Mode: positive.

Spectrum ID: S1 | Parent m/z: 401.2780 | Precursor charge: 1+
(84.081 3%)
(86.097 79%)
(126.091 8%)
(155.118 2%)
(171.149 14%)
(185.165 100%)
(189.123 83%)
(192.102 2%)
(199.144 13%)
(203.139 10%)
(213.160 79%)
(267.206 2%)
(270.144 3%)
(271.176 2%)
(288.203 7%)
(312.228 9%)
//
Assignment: Ion C19H37N4O5+, likely [M+H]+ of C19H36N4O5; structure open. Likely class: Polypeptides. (p = 0.96). Retention 117 s.
Assigned peaks: 312.228: C16H30N3O3+ loss of C3H7NO2; 213.160: C11H21N2O2+; 203.139: C9H19N2O3+; 199.144: C10H19N2O2+; 189.123: C8H17N2O3+; 185.165: C10H21N2O+; 171.149: C9H19N2O+; 126.091: C7H12NO+; 86.097: C5H12N+

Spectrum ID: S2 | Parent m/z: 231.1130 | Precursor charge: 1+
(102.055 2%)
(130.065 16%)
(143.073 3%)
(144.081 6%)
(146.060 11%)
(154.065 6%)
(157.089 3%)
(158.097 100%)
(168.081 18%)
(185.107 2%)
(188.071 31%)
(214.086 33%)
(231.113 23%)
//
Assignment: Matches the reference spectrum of Tetrahydroharman-3-carboxylic acid. Formula C13H14N2O2, ion [M+H]+, structure CC1NC(C(=O)O)Cc2c1[nH]c1ccccc21. Isomers are not excluded. Compound class: Harmala alkaloids. Retention 120 s.
Assigned peaks: 231.113: C13H15N2O2+ precursor; 214.086: C13H12NO2+ loss of NH3; 188.071: C11H10NO2+ loss of C2H5N; 185.107: C12H13N2+ loss of CH2O2; 168.081: C12H10N+ loss of CH5NO2; 158.097: C11H12N+ loss of C2H3NO2; 154.065: C11H8N+ loss of C2H7NO2; 146.060: C9H8NO+ loss of C4H7NO; 144.081: C10H10N+ loss of C3H5NO2; 130.065: C9H8N+ indolylmethyl (quinolinium); 102.055: C4H8NO2+

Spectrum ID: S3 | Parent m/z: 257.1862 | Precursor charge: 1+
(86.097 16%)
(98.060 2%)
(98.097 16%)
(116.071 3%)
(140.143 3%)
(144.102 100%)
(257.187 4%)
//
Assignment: Ion formula C13H25N2O3+; adduct and structure open. Likely class: Carboxylic acids and derivatives. (p = 0.98). Retention 121 s.
Assigned peaks: 257.187: C13H25N2O3+ precursor; 144.102: C7H14NO2+; 98.097: C6H12N+; 86.097: C5H12N+

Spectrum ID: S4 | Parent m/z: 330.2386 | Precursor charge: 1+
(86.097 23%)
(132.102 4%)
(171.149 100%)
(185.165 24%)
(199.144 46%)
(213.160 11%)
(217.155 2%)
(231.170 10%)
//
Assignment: Ion C16H32N3O4+, likely [M+H]+ of C16H31N3O4; structure open. (p = 1.00). Retention 126 s.
Assigned peaks: 231.170: C11H23N2O3+ loss of C5H9NO; 213.160: C11H21N2O2+; 199.144: C10H19N2O2+; 185.165: C10H21N2O+; 171.149: C9H19N2O+; 86.097: C5H12N+
Ranked candidates for C16H31N3O4 [M+H]+: Val-Val-Ile, CCC(C)C(NC(=O)C(NC(=O)C(N)C(C)C)C(C)C)C(=O)O 0.23; Val-Val-Leu, CC(C)CC(NC(=O)C(NC(=O)C(N)C(C)C)C(C)C)C(=O)O 0.16; other 0.61

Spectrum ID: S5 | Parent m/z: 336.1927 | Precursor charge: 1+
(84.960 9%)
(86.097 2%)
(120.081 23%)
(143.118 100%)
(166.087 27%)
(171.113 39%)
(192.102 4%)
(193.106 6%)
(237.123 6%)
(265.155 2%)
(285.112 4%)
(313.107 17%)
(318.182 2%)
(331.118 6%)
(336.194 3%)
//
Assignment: Ion C17H26N3O4+, likely [M+H]+ of C17H25N3O4; structure open. (p = 0.96). Retention 128 s.
Assigned peaks: 336.194: C17H26N3O4+ precursor; 237.123: C12H17N2O3+ loss of C5H9NO; 171.113: C8H15N2O2+; 166.087: C9H12NO2+; 143.118: C7H15N2O+; 120.081: C8H10N+
Ranked candidates for C17H25N3O4 [M+H]+: Gly-Leu-Phe, CC(C)CC(NC(=O)CN)C(=O)NC(Cc1ccccc1)C(=O)O 0.20; Leu-Gly-Phe, CC(C)CC(N)C(=O)NCC(=O)NC(Cc1ccccc1)C(=O)O 0.05; Val-Ala-Phe, CC(NC(=O)C(N)C(C)C)C(=O)NC(Cc1ccccc1)C(=O)O 0.04; other 0.71

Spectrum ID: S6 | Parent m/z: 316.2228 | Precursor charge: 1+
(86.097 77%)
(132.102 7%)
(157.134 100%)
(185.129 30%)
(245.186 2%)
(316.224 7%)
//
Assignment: Ion C15H30N3O4+, likely [M+H]+ of C15H29N3O4; structure open. (p = 0.99). Retention 130 s.
Assigned peaks: 316.224: C15H30N3O4+ precursor; 185.129: C9H17N2O2+; 157.134: C8H17N2O+; 132.102: C6H14NO2+; 86.097: C5H12N+
Ranked candidates for C15H29N3O4 [M+H]+: Ala-Ile-Ile, CCC(C)C(NC(=O)C(NC(=O)C(C)N)C(C)CC)C(=O)O 0.08; Ala-Ile-Leu, CCC(C)C(NC(=O)C(C)N)C(=O)NC(CC(C)C)C(=O)O 0.06; Ala-Leu-Ile, CCC(C)C(NC(=O)C(CC(C)C)NC(=O)C(C)N)C(=O)O 0.05; Ala-Leu-Leu, CC(C)CC(NC(=O)C(CC(C)C)NC(=O)C(C)N)C(=O)O 0.03; other 0.78

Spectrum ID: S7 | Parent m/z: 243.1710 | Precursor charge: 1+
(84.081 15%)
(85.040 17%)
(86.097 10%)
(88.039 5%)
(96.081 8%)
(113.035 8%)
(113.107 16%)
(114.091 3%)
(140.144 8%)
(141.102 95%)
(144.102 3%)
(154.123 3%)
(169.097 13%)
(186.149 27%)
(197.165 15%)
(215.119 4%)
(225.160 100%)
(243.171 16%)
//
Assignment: Ion formula C12H23N2O3+; adduct and structure open. (p = 1.00). Retention 130 s.
Assigned peaks: 243.171: C12H23N2O3+ precursor; 225.160: C12H21N2O2+ loss of H2O; 197.165: C11H21N2O+ loss of CH2O2; 186.149: C10H20NO2+ loss of C2H3NO; 169.097: C8H13N2O2+ loss of C4H10O; 141.102: C7H13N2O+; 140.144: C9H18N+; 113.107: C6H13N2+; 113.035: C4H5N2O2+; 96.081: C6H10N+; 88.039: C3H6NO2+; 86.097: C5H12N+; 85.040: C3H5N2O+; 84.081: C5H10N+

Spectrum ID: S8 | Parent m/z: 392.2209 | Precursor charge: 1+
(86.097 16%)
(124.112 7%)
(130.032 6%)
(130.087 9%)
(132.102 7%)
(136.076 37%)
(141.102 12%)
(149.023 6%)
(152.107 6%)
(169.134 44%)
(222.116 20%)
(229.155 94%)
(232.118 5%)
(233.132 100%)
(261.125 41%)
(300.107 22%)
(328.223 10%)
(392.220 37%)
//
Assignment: Ion C17H34N3O5S+, likely [M+H]+ of C17H33N3O5S; structure open. Likely class: Polypeptides. (p = 0.96). Retention 131 s.
Assigned peaks: 392.220: C17H34N3O5S+ precursor; 328.223: C16H30N3O4+ loss of CH4OS; 233.132: C10H21N2O2S+; 232.118: C10H18NO5+; 229.155: C11H21N2O3+; 222.116: C9H20NO3S+; 169.134: C9H17N2O+; 152.107: C9H14NO+; 149.023: C8H5O3+; 141.102: C7H13N2O+; 136.076: C8H10NO+; 132.102: C6H14NO2+; 130.087: C6H12NO2+; 130.032: C5H8NOS+; 124.112: C8H14N+; 86.097: C5H12N+

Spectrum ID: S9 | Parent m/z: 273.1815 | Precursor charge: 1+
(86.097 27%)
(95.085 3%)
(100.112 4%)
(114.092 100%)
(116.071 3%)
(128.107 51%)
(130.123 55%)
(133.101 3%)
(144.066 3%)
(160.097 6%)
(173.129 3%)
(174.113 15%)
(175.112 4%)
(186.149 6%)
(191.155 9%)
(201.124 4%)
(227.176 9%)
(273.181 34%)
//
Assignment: Ion C13H25N2O4+, likely [M+H]+ of C13H24N2O4; structure open. Likely class: Carboxylic acids and derivatives. (p = 0.93). Retention 134 s.
Assigned peaks: 273.181: C13H25N2O4+ precursor; 227.176: C12H23N2O2+ loss of CH2O2; 201.124: C9H17N2O3+ loss of C4H8O; 191.155: C12H19N2+ loss of CH6O4; 186.149: C10H20NO2+ loss of C3H5NO2; 174.113: C8H16NO3+ loss of C5H9NO; 160.097: C7H14NO3+; 130.123: C7H16NO+; 128.107: C7H14NO+; 114.092: C6H12NO+; 86.097: C5H12N+

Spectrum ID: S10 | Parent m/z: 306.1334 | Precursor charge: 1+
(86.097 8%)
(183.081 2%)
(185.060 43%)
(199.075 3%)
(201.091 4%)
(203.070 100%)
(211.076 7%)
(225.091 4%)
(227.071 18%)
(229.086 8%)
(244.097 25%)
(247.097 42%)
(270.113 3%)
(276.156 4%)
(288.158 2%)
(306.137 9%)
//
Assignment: Ion C16H20NO5+, likely [M+H]+ of C16H19NO5; structure open. (p = 0.92). Retention 135 s.
Assigned peaks: 306.137: C16H20NO5+ precursor; 247.097: C14H15O4+ loss of C2H5NO; 244.097: C14H14NO3+ loss of C2H6O2; 229.086: C14H13O3+ loss of C2H7NO2; 227.071: C14H11O3+ loss of C2H9NO2; 211.076: C14H11O2+ loss of C2H9NO3; 203.070: C12H11O3+; 185.060: C12H9O2+; 86.097: C5H12N+

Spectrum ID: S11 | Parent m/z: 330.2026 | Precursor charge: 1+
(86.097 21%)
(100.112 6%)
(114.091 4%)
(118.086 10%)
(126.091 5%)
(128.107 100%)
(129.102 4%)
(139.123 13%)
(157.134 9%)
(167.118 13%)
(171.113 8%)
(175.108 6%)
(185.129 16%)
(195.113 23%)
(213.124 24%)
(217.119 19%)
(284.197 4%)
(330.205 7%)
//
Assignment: Ion C15H28N3O5+, likely [M+H]+ of C15H27N3O5; structure open. Likely class: Carboxylic acids and derivatives. (p = 0.84). Retention 135 s.
Assigned peaks: 330.205: C15H28N3O5+ precursor; 284.197: C14H26N3O3+ loss of CH2O2; 217.119: C9H17N2O4+; 213.124: C10H17N2O3+; 195.113: C10H15N2O2+; 185.129: C9H17N2O2+; 175.108: C7H15N2O3+; 171.113: C8H15N2O2+; 167.118: C9H15N2O+; 157.134: C8H17N2O+; 139.123: C8H15N2+; 129.102: C6H13N2O+; 128.107: C7H14NO+; 126.091: C7H12NO+; 118.086: C5H12NO2+; 100.112: C6H14N+; 86.097: C5H12N+

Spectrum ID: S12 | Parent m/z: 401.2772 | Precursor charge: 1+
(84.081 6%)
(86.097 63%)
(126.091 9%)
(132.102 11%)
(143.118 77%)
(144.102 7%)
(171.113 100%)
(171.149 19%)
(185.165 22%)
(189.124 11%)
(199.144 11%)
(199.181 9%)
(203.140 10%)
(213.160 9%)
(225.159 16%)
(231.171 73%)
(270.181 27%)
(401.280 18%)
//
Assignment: Ion C19H37N4O5+, likely [M+H]+ of C19H36N4O5; structure open. (p = 0.95). Retention 136 s.
Assigned peaks: 401.280: C19H37N4O5+ precursor; 270.181: C13H24N3O3+; 231.171: C11H23N2O3+; 225.159: C12H21N2O2+; 213.160: C11H21N2O2+; 203.140: C9H19N2O3+; 199.181: C11H23N2O+; 199.144: C10H19N2O2+; 189.124: C8H17N2O3+; 185.165: C10H21N2O+; 171.149: C9H19N2O+; 171.113: C8H15N2O2+; 144.102: C7H14NO2+; 143.118: C7H15N2O+; 132.102: C6H14NO2+; 126.091: C7H12NO+; 86.097: C5H12N+; 84.081: C5H10N+

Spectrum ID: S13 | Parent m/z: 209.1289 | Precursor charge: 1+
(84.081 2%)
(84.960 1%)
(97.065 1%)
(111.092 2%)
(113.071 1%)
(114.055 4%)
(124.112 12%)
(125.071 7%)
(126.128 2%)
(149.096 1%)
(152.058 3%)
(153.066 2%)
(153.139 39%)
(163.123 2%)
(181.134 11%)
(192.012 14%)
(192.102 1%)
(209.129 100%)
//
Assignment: Ion formula C11H17N2O2+; adduct and structure open. (p = 0.94). Retention 136 s.
Assigned peaks: 209.129: C11H17N2O2+ precursor; 181.134: C10H17N2O+ loss of CO; 163.123: C10H15N2+ loss of CH2O2; 153.139: C9H17N2+ loss of C2O2; 126.128: C8H16N+ loss of C3HNO2; 125.071: C6H9N2O+ loss of C5H8O; 124.112: C8H14N+ loss of C3H3NO2; 114.055: C5H8NO2+ loss of C6H9N; 111.092: C6H11N2+ loss of C5H6O2; 84.081: C5H10N+

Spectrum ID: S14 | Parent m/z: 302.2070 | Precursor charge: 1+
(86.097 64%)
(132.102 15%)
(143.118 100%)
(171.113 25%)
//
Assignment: Ion C14H28N3O4+, likely [M+H]+ of C14H27N3O4; structure open. (p = 0.99). Retention 139 s.
Assigned peaks: 171.113: C8H15N2O2+; 143.118: C7H15N2O+; 132.102: C6H14NO2+; 86.097: C5H12N+
Ranked candidates for C14H27N3O4 [M+H]+: Gly-Ile-Ile, CCC(C)C(NC(=O)C(NC(=O)CN)C(C)CC)C(=O)O 0.17; Gly-Leu-Ile, CCC(C)C(NC(=O)C(CC(C)C)NC(=O)CN)C(=O)O 0.05; Gly-Ile-Leu, CCC(C)C(NC(=O)CN)C(=O)NC(CC(C)C)C(=O)O 0.04; other 0.74

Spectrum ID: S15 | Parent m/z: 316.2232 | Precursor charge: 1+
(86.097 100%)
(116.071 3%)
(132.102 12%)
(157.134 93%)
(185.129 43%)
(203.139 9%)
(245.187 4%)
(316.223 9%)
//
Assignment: Ion C15H30N3O4+, likely [M+H]+ of C15H29N3O4; structure open. (p = 0.99). Retention 141 s.
Assigned peaks: 316.223: C15H30N3O4+ precursor; 203.139: C9H19N2O3+; 185.129: C9H17N2O2+; 157.134: C8H17N2O+; 132.102: C6H14NO2+; 86.097: C5H12N+
Ranked candidates for C15H29N3O4 [M+H]+: Ala-Ile-Ile, CCC(C)C(NC(=O)C(NC(=O)C(C)N)C(C)CC)C(=O)O 0.08; Ala-Ile-Leu, CCC(C)C(NC(=O)C(C)N)C(=O)NC(CC(C)C)C(=O)O 0.06; Ala-Leu-Ile, CCC(C)C(NC(=O)C(CC(C)C)NC(=O)C(C)N)C(=O)O 0.05; Ala-Leu-Leu, CC(C)CC(NC(=O)C(CC(C)C)NC(=O)C(C)N)C(=O)O 0.03; other 0.78

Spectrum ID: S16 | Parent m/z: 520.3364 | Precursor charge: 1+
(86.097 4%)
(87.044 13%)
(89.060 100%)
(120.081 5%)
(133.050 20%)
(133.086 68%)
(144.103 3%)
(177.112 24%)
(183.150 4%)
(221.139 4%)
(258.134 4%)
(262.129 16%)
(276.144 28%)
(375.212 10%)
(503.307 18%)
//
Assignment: Ion formula C22H50NO12+; adduct and structure open. Likely class: Organooxygen compounds. (p = 0.98). Retention 141 s.
Assigned peaks: 503.307: C22H47O12+ loss of NH3; 276.144: C12H22NO6+; 262.129: C11H20NO6+; 258.134: C12H20NO5+; 221.139: C10H21O5+; 177.112: C8H17O4+; 133.086: C6H13O3+; 133.050: C5H9O4+; 89.060: C4H9O2+; 87.044: C4H7O2+

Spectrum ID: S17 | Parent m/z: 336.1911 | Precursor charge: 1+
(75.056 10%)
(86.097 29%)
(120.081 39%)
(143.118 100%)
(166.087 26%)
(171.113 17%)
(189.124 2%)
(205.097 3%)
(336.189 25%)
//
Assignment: Ion C17H26N3O4+, likely [M+H]+ of C17H25N3O4; structure open. (p = 0.99). Retention 148 s.
Assigned peaks: 336.189: C17H26N3O4+ precursor; 171.113: C8H15N2O2+; 166.087: C9H12NO2+; 143.118: C7H15N2O+; 120.081: C8H10N+; 86.097: C5H12N+; 75.056: C2H7N2O+
Ranked candidates for C17H25N3O4 [M+H]+: Gly-Leu-Phe, CC(C)CC(NC(=O)CN)C(=O)NC(Cc1ccccc1)C(=O)O 0.20; Leu-Gly-Phe, CC(C)CC(N)C(=O)NCC(=O)NC(Cc1ccccc1)C(=O)O 0.05; Val-Ala-Phe, CC(NC(=O)C(N)C(C)C)C(=O)NC(Cc1ccccc1)C(=O)O 0.04; other 0.71

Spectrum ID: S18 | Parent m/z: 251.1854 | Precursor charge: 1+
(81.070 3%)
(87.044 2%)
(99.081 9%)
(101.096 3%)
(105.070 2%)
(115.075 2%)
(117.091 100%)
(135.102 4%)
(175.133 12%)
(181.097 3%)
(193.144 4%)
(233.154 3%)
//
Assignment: Ion C12H27O5+, likely [M+H]+ of C12H26O5; structure open. Likely class: Organooxygen compounds. (p = 0.99). Retention 149 s.
Assigned peaks: 175.133: C9H19O3+ loss of C3H8O2; 117.091: C6H13O2+; 99.081: C6H11O+
Ranked candidates for C12H26O5 [M+H]+: CC(O)COCC(C)OC(C)COCC(C)O 0.29; Tetrapropylene glycol, CC(O)COC(C)COC(C)COC(C)CO 0.18; CC(O)COC(C)COCC(C)OCC(C)O 0.17; 1-[2-[2-(2-hydroxypropoxy)propoxy]propoxy]propan-2-ol, CC(O)COCC(C)OCC(C)OCC(C)O 0.09; 3-[3-[3-(3-hydroxypropoxy)propoxy]propoxy]propan-1-ol, OCCCOCCCOCCCOCCCO 0.09; other 0.18

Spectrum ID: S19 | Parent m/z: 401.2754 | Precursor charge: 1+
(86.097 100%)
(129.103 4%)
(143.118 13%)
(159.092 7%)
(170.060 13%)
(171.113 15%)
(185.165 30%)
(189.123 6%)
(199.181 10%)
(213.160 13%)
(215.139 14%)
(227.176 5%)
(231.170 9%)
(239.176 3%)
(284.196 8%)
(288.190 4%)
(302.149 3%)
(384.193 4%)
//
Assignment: Ion C19H37N4O5+, likely [M+H]+ of C19H36N4O5; structure open. Likely class: Polypeptides. (p = 0.95). Retention 149 s.
Assigned peaks: 284.196: C14H26N3O3+; 231.170: C11H23N2O3+; 227.176: C12H23N2O2+; 215.139: C10H19N2O3+; 213.160: C11H21N2O2+; 199.181: C11H23N2O+; 189.123: C8H17N2O3+; 185.165: C10H21N2O+; 171.113: C8H15N2O2+; 170.060: C11H8NO+; 159.092: C10H11N2+; 143.118: C7H15N2O+; 129.103: C6H13N2O+; 86.097: C5H12N+

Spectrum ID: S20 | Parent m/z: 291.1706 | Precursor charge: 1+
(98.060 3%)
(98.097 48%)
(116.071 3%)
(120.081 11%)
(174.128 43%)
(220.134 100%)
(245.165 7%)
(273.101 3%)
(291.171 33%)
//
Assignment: Ion formula C16H23N2O3+; adduct and structure open. Likely class: Carboxylic acids and derivatives. (p = 0.99). Retention 153 s.
Assigned peaks: 291.171: C16H23N2O3+ precursor; 245.165: C15H21N2O+ loss of CH2O2; 220.134: C13H18NO2+ loss of C3H5NO; 174.128: C12H16N+; 120.081: C8H10N+; 98.097: C6H12N+

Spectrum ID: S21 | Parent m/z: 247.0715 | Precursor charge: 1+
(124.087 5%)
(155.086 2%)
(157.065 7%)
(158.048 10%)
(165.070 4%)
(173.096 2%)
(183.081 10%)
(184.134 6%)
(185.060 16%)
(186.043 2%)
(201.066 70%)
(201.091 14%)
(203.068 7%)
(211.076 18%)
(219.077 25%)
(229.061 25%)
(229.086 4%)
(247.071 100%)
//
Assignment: Ion C12H11N2O4+, likely [M+H]+ of C12H10N2O4; structure open. (p = 0.91). Retention 156 s.
Assigned peaks: 247.071: C12H11N2O4+ precursor; 229.061: C12H9N2O3+ loss of H2O; 219.077: C11H11N2O3+ loss of CO; 201.066: C11H9N2O2+ loss of CH2O2; 158.048: C9H6N2O+•; 157.065: C11H9O+ loss of CH2N2O3
Ranked candidates for C12H10N2O4 [M+H]+: Dipyrimicin A, COc1cc(C(=O)O)nc(-c2ccccn2)c1O 0.36; COc1cccc2c1OCc1nc(C(=O)O)cn1-2 0.05; COc1ccc2c(c1)-c1n[nH]c(C(=O)O)c1CO2 0.03; COC1=CC(=O)c2nc(C(=O)O)cc(C)c2C1=N (in silico) 0.03; other 0.53

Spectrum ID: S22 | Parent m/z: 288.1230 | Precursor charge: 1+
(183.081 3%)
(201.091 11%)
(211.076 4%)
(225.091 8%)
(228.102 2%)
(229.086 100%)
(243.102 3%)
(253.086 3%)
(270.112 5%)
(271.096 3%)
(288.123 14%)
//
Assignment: Ion formula C16H18NO4+; adduct and structure open. (p = 1.00). Retention 156 s.
Assigned peaks: 288.123: C16H18NO4+ precursor; 270.112: C16H16NO3+ loss of H2O; 229.086: C14H13O3+ loss of C2H5NO; 225.091: C15H13O2+ loss of CH5NO2; 211.076: C14H11O2+ loss of C2H7NO2; 201.091: C13H13O2+ loss of C3H5NO2

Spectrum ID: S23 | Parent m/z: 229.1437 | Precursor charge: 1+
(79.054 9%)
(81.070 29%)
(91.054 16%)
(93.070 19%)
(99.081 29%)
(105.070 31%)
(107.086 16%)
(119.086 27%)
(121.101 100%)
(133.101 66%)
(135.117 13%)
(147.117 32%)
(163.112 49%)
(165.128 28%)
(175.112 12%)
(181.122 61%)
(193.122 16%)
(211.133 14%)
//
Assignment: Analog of Alyxialactone (CC1C(O)CC2C(CO)C(=O)OCC12); mass difference +28.0313, +C2H4. Ion C12H21O4+, neutral C12H20O4. Treat the relationship as a lead only. Retention 158 s.
Assigned peaks: 211.133: C12H19O3+ loss of H2O; 193.122: C12H17O2+ loss of 2 H2O; 181.122: C11H17O2+ loss of CH4O2; 175.112: C12H15O+ loss of 3 H2O; 165.128: C11H17O+ loss of CH2O2 + H2O; 163.112: C11H15O+ loss of CH6O3; 147.117: C11H15+ loss of CH6O4; 135.117: C10H15+ loss of C2H6O4; 133.101: C10H13+ loss of C2H8O4; 121.101: C9H13+; 119.086: C9H11+; 107.086: C8H11+; 105.070: C8H9+; 93.070: C7H9+; 91.054: C7H7+; 81.070: C6H9+; 79.054: C6H7+

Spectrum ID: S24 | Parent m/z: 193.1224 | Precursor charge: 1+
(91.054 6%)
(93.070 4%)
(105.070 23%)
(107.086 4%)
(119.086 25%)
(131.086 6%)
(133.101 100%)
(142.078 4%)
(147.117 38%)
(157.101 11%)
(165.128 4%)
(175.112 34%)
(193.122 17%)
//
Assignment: Ion formula C12H17O2+; adduct and structure open. (p = 1.00). Retention 161 s.
Assigned peaks: 193.122: C12H17O2+ precursor; 175.112: C12H15O+ loss of H2O; 157.101: C12H13+ loss of 2 H2O; 147.117: C11H15+ loss of CH2O2; 133.101: C10H13+ loss of C2H4O2; 131.086: C10H11+ loss of C2H6O2; 119.086: C9H11+ loss of C3H6O2; 105.070: C8H9+ loss of C4H8O2; 93.070: C7H9+; 91.054: C7H7+

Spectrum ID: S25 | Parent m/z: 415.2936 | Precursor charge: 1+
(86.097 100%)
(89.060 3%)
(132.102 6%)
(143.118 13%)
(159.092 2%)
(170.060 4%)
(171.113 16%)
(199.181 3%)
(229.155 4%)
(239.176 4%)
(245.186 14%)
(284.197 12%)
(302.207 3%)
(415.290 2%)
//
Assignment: Ion C20H39N4O5+, likely [M+H]+ of C20H38N4O5; structure open. Likely class: Polypeptides. (p = 0.98). Retention 166 s.
Assigned peaks: 415.290: C20H39N4O5+ precursor; 284.197: C14H26N3O3+; 245.186: C12H25N2O3+; 239.176: C13H23N2O2+; 229.155: C11H21N2O3+; 171.113: C8H15N2O2+; 170.060: C11H8NO+; 143.118: C7H15N2O+; 132.102: C6H14NO2+; 86.097: C5H12N+

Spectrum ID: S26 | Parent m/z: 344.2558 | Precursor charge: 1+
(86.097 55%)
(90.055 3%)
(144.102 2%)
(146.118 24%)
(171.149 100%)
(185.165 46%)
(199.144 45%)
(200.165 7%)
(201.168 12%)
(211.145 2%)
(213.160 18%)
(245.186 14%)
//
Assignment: Ion C17H34N3O4+, likely [M+H]+ of C17H33N3O4; structure open. Likely class: Polypeptides. (p = 0.98). Retention 177 s.
Assigned peaks: 245.186: C12H25N2O3+ loss of C5H9NO; 213.160: C11H21N2O2+; 200.165: C11H22NO2+; 199.144: C10H19N2O2+; 185.165: C10H21N2O+; 171.149: C9H19N2O+; 146.118: C7H16NO2+; 86.097: C5H12N+

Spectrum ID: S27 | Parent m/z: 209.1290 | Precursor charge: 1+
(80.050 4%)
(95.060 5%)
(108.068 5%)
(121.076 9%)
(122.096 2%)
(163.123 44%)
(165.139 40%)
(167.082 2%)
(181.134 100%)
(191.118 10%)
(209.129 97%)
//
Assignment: Ion formula C11H17N2O2+; adduct and structure open. Likely class: Diazines. (p = 0.99). Retention 181 s.
Assigned peaks: 209.129: C11H17N2O2+ precursor; 191.118: C11H15N2O+ loss of H2O; 181.134: C10H17N2O+ loss of CO; 165.139: C10H17N2+ loss of CO2; 163.123: C10H15N2+ loss of CH2O2; 121.076: C7H9N2+ loss of C4H8O2; 95.060: C5H7N2+

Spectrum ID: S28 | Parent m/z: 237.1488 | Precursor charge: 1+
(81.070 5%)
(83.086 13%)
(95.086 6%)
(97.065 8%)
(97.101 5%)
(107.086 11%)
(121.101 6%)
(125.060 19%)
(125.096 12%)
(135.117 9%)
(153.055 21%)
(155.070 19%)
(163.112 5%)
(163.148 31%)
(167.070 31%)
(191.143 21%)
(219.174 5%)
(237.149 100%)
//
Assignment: Ion C14H21O3+, likely [M+H]+ of C14H20O3; structure open. (p = 0.84). Retention 186 s.
Assigned peaks: 237.149: C14H21O3+ precursor; 191.143: C13H19O+ loss of CH2O2; 167.070: C9H11O3+ loss of C5H10; 163.148: C12H19+ loss of C2H2O3; 163.112: C11H15O+ loss of C3H6O2; 155.070: C8H11O3+ loss of C6H10; 153.055: C8H9O3+ loss of C6H12; 135.117: C10H15+; 125.096: C8H13O+; 125.060: C7H9O2+; 121.101: C9H13+; 107.086: C8H11+; 97.101: C7H13+; 97.065: C6H9O+; 95.086: C7H11+; 83.086: C6H11+; 81.070: C6H9+

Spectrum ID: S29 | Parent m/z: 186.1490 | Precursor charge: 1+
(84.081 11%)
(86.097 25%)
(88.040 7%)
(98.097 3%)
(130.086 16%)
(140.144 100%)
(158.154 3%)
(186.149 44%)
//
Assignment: Ion formula C10H20NO2+; adduct and structure open. Likely class: Carboxylic acids and derivatives. (p = 1.00). Retention 187 s.
Assigned peaks: 186.149: C10H20NO2+ precursor; 140.144: C9H18N+ loss of CH2O2; 130.086: C6H12NO2+ loss of C4H8; 88.040: C3H6NO2+ loss of C7H14; 86.097: C5H12N+; 84.081: C5H10N+

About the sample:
Species: Amycolatopsis
Instrument: Q-Exactive
Study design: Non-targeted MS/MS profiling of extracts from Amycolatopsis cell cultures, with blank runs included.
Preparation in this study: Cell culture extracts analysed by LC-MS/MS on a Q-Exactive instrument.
Method: Q-Exactive LC-MS/MS
Material: cell culture extract
Dataset: Amycolatopsis Extracts
